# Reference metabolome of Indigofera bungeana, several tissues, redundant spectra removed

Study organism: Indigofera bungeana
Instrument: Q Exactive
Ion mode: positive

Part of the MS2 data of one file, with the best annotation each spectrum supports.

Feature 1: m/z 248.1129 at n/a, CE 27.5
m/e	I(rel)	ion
69.0706	0.147	C5H9+
71.0136	0.095	C3H3O2+
72.0815	0.021
72.9380	0.022
86.0971	1.000	C5H12N+
88.0398	0.045	C3H6NO2+
89.0238	0.079	C3H5O3+
97.0288	0.026
98.0242	0.041	C4H4NO2+
100.0397	0.023
110.0240	0.037
116.0347	0.079	C4H6NO3+
132.1022	0.057	C6H14NO2+
134.0447	0.056	C4H8NO4+
147.0441	0.020
153.0180	0.022
156.1021	0.113	C8H14NO2+
166.0867	0.045	C9H12NO2+
184.0972	0.097	C9H14NO3+
186.1492	0.026
202.1074	0.419	C9H16NO4+
221.0457	0.022
224.9480	0.021
230.1020	0.020
242.9590	0.026
Call: Ion C10H18NO6+, likely [M+H]+ of C10H17NO6; structure open. Class: Carboxylic acids and derivatives.
Ranked candidates for C10H17NO6 [M+H]+: CCC(C)C(NC(=O)CC(O)C(=O)O)C(=O)O, p=37% | none of these, p=63%

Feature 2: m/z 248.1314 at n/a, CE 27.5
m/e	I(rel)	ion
55.0551	0.070	C4H7+
57.0343	0.114	C3H5O+
57.0707	0.025
58.9959	0.045	C2H3S+
61.0115	0.048	C2H5S+
62.9907	0.020
67.0550	0.262	C5H7+
69.0706	0.041	C5H9+
71.0862	0.091	C5H11+
76.0222	0.143	C2H6NS+
77.0063	0.030
79.0548	0.022
81.0705	0.041	C6H9+
83.0859	0.044	C6H11+
86.9904	0.039
89.0062	0.163	C3H5OS+
91.0549	0.021
97.1018	0.064	C7H13+
99.0810	0.040	C6H11O+
105.0009	0.077	C3H5O2S+
107.0860	0.029
109.1016	0.180	C8H13+
122.0273	0.533	C3H8NO2S+
127.1119	0.419	C8H15O+
129.0697	0.024
159.0839	1.000	C8H15OS+
248.1329	0.037	C11H22NO3S+ precursor
Call: Ion C11H22NO3S+, likely [M+H]+ of C11H21NO3S; structure open. Class: Carboxylic acids and derivatives.
Ranked candidates for C11H21NO3S [M+H]+: CCCCCC(=O)CCSCC(N)C(=O)O (in silico), p=16% | none of these, p=84%

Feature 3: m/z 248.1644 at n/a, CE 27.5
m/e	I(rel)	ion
55.0551	0.059	C4H7+
57.0343	0.135	C3H5O+
79.0550	0.055	C6H7+
81.0705	0.054	C6H9+
91.0551	0.043	C7H7+
93.0703	0.078	C7H9+
94.0654	0.107	C6H8N+
105.0702	0.063	C8H9+
107.0860	0.041	C8H11+
119.0856	0.047	C9H11+
120.0810	0.121	C8H10N+
121.1014	0.047	C9H13+
132.0806	0.095	C9H10N+
134.0966	0.106	C9H12N+
136.0758	0.061	C8H10NO+
138.0912	0.131	C8H12NO+
144.0810	0.049	C10H10N+
148.1122	0.169	C10H14N+
150.0915	0.285	C9H12NO+
172.1119	0.042	C12H14N+
174.1274	0.228	C12H16N+
176.1061	0.067	C11H14NO+
178.1223	0.148	C11H16NO+
192.1383	0.439	C12H18NO+
194.1180	0.068	C11H16NO2+
206.1178	0.300	C12H16NO2+
230.1551	0.087
248.1648	1.000	C15H22NO2+ precursor
Call: Ion C15H22NO2+, likely [M+H]+ of C15H21NO2; structure open.
